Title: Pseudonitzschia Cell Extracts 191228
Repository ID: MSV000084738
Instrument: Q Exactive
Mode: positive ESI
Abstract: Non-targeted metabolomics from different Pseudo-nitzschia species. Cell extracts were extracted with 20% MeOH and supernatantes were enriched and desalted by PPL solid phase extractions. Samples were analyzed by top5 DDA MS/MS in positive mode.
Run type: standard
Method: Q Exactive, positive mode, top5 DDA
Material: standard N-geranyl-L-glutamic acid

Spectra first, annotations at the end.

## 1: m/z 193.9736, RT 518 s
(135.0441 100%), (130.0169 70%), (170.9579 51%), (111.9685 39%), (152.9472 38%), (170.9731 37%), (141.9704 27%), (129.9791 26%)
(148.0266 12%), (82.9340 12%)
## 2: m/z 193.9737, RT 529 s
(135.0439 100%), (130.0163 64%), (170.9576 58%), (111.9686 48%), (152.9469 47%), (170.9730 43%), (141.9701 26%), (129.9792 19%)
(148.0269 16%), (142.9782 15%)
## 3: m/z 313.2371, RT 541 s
(113.0963 100%) (C7H13O+), (295.2266 87%) (C18H31O3+ (loss of H2O)), (85.1017 76%) (C6H13+), (277.2163 61%) (C18H29O2+ (loss of 2 H2O)), (95.0859 54%) (C7H11+), (121.1013 49%) (C9H13+ (loss of C9H20O4)), (248.8999 34%), (81.0704 28%) (C6H9+)
(165.1271 27%) (C11H17O+ (loss of C7H16O3)), (93.0702 27%) (C7H9+)
## 4: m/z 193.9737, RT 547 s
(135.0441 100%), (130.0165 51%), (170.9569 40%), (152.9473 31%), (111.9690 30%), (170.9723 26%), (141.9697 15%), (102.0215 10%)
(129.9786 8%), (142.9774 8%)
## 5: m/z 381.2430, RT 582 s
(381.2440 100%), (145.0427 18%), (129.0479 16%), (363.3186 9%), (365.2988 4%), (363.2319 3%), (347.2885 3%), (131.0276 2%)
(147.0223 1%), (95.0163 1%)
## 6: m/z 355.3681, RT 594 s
(324.3259 100%) (C21H42NO+ (loss of CH5N)), (355.3686 47%) (C22H47N2O+ (precursor)), (338.3416 17%) (C22H44NO+ (loss of NH3))
## 7: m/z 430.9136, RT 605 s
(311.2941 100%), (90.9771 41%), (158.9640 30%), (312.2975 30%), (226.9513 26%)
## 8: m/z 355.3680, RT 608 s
(324.3258 100%) (C21H42NO+ (loss of CH5N)), (355.3686 45%) (C22H47N2O+ (precursor)), (338.3415 15%) (C22H44NO+ (loss of NH3))
## 9: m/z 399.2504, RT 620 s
(199.0728 100%) (C6H16O5P+), (299.1615 40%) (C12H28O6P+ (loss of C6H12O)), (101.0964 36%) (C6H13O+), (83.0860 27%) (C6H11+), (98.9845 19%) (H4O4P+), (143.0103 18%) (C2H8O5P+), (399.2501 7%) (C18H40O7P+ (precursor)), (124.9998 6%) (C2H6O4P+)
## 10: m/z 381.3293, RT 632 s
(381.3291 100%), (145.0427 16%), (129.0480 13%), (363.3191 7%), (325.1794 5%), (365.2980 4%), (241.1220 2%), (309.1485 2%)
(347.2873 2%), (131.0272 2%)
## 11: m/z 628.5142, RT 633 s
(628.5164 100%) (C36H70NO7+ (precursor)), (236.1491 28%) (C10H22NO5+), (446.3492 13%) (C24H48NO6+ (loss of C12H22O)), (418.3168 9%) (C22H44NO6+), (428.3363 8%), (144.1014 7%) (C7H14NO2+), (100.1128 5%) (C6H14N+), (89.0604 4%)
(400.3049 3%), (308.9065 3%)
## 12: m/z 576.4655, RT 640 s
(105.0009 100%) (C3H5O2S+), (85.1017 15%) (C6H13+), (345.2094 12%), (531.4078 11%) (C30H59O5S+ (loss of C2H7N)), (97.1016 10%) (C7H13+), (111.1172 8%) (C8H15+), (123.0112 7%) (C3H7O3S+), (273.1881 6%) (C15H29O2S+)
(291.1987 6%), (77.0062 5%) (C2H5OS+)
## 13: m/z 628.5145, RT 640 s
(628.5168 100%) (C36H70NO7+ (precursor)), (236.1492 24%) (C10H22NO5+), (446.3470 13%), (418.3184 7%) (C22H44NO6+), (217.1220 7%) (C14H17O2+), (144.1017 7%) (C7H14NO2+), (428.3374 6%) (C24H46NO5+), (95.0863 4%) (C7H11+)
(100.1130 4%) (C6H14N+), (89.0604 4%)
## 14: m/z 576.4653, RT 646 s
(105.0008 100%) (C3H5O2S+), (85.1017 14%) (C6H13+), (345.2091 13%), (531.4075 12%) (C30H59O5S+ (loss of C2H7N)), (97.1016 11%) (C7H13+), (111.1171 8%) (C8H15+), (123.0111 8%) (C3H7O3S+), (273.1880 6%) (C15H29O2S+)
(291.1983 6%), (77.0061 5%) (C2H5OS+)
## 15: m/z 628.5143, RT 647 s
(628.5172 100%) (C36H70NO7+ (precursor)), (236.1495 22%) (C10H22NO5+), (446.3468 11%), (95.0860 7%) (C7H11+), (81.0704 7%) (C6H9+), (109.1016 6%) (C8H13+), (144.1021 6%) (C7H14NO2+), (428.3390 5%) (C24H46NO5+)
(100.1129 4%) (C6H14N+), (89.0607 4%)
## 16: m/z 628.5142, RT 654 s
(628.5169 100%) (C36H70NO7+ (precursor)), (95.0860 18%) (C7H11+), (236.1490 14%) (C10H22NO5+), (81.0703 13%) (C6H9+), (109.1015 12%) (C8H13+), (446.3450 9%), (85.1019 7%) (C6H13+), (97.1018 7%) (C7H13+)
(89.0603 6%), (83.0862 6%) (C6H11+)
## 17: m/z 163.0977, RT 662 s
(163.0976 100%) (C8H11N4+ (precursor)), (122.0714 69%) (C6H8N3+ (loss of C2H3N)), (136.0869 29%) (C7H10N3+ (loss of HCN)), (81.0453 22%) (C4H5N2+ (loss of C4H6N2)), (123.0792 18%) (C6H9N3+•), (82.0531 14%), (95.0608 11%) (C5H7N2+ (loss of C3H4N2)), (140.0817 9%)
(97.0764 9%) (C5H9N2+ (loss of C3H2N2)), (121.0761 6%) (C7H9N2+ (loss of CH2N2))
## 18: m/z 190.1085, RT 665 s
(190.1084 100%) (C9H12N5+ (precursor)), (149.0820 93%) (C7H9N4+ (loss of C2H3N)), (150.0899 32%) (C7H10N4+•), (163.0976 23%) (C8H11N4+ (loss of HCN)), (173.0821 22%) (C9H9N4+ (loss of NH3)), (122.0714 22%) (C6H8N3+ (loss of C3H4N2)), (148.0866 21%) (C8H10N3+ (loss of CH2N2)), (108.0560 21%) (C5H6N3+ (loss of C4H6N2))
(149.0232 18%), (110.0716 14%) (C5H8N3+ (loss of C4H4N2))
## 19: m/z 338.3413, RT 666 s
(338.3415 100%) (C22H44NO+ (precursor)), (83.0861 54%) (C6H11+), (97.1016 53%) (C7H13+), (321.3150 43%) (C22H41O+ (loss of NH3)), (95.0859 37%) (C7H11+), (303.3044 33%) (C22H39+ (loss of H2O + NH3)), (81.0704 31%) (C6H9+), (135.1168 29%) (C10H15+)
(111.1171 26%) (C8H15+), (109.1015 26%) (C8H13+)
## 20: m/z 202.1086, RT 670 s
(161.0821 100%) (C8H9N4+ (loss of C2H3N)), (202.1086 85%) (C10H12N5+ (precursor)), (120.0558 25%) (C6H6N3+ (loss of C4H6N2)), (179.0927 16%), (162.0899 15%) (C8H10N4+•), (175.0978 15%) (C9H11N4+ (loss of HCN)), (134.0713 13%) (C7H8N3+ (loss of C3H4N2)), (93.0452 8%) (C5H5N2+ (loss of C5H7N3))
(121.0637 7%), (79.0297 5%) (C4H3N2+ (loss of C6H9N3))

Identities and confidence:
1 (193.9736): Not annotated.
2 (193.9737): No confident match or formula.
3 (313.2371): Composition C18H33O4+; not identified further.
4 (193.9737): Unknown.
5 (381.2430): Unknown.
6 (355.3681): C22H47N2O+; most likely C22H46N2O as [M+H]+. No structure assigned. Estimated probability 1.00.
Ranked candidates for C22H46N2O [M+H]+: N-[3-(methylamino)propyl]octadecanamide, CCCCCCCCCCCCCCCCCC(=O)NCCCNC: 16%; other: 84%
7 (430.9136): Unknown.
8 (355.3680): C22H47N2O+; most likely C22H46N2O as [M+H]+. No structure assigned. Estimated probability 1.00.
Ranked candidates for C22H46N2O [M+H]+: N-[3-(methylamino)propyl]octadecanamide, CCCCCCCCCCCCCCCCCC(=O)NCCCNC: 16%; other: 84%
9 (399.2504): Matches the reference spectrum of Tri(butoxyethyl)phosphate. Formula C18H39O7P, ion [M+H]+, structure CCCCOCCOP(=O)(OCCOCCCC)OCCOCCCC. Class: Organic phosphoric acids and derivatives.
10 (381.3293): No annotation.
11 (628.5142): Level 3: DGTS 26:0 | C36H69NO7 | [M+H]+. Sum composition; the individual chains are not resolved.
12 (576.4655): C32H66NO5S+; most likely C32H62O5S as [M+NH4]+. No structure assigned. Class: Carboxylic acids and derivatives. Estimated probability 0.95.
13 (628.5145): Lipid: DGTS 26:0 (C36H69NO7, [M+H]+). Only the total of carbons and double bonds is known.
14 (576.4653): Composition C32H66NO5S+; not identified further. Class: Carboxylic acids and derivatives.
15 (628.5143): Level 3: DGTS 26:0 | C36H69NO7 | [M+H]+.
16 (628.5142): [M+H]+ of DGTS 26:0, C36H69NO7 (rule-based lipid annotation). Sum composition; the individual chains are not resolved.
17 (163.0977): Composition C8H11N4+; not identified further.
18 (190.1085): Composition C9H12N5+; not identified further. Estimated probability 0.99.
19 (338.3413): Composition C22H44NO+; not identified further. Class: Fatty Acyls. Estimated probability 1.00.
20 (202.1086): Composition C10H12N5+; not identified further.
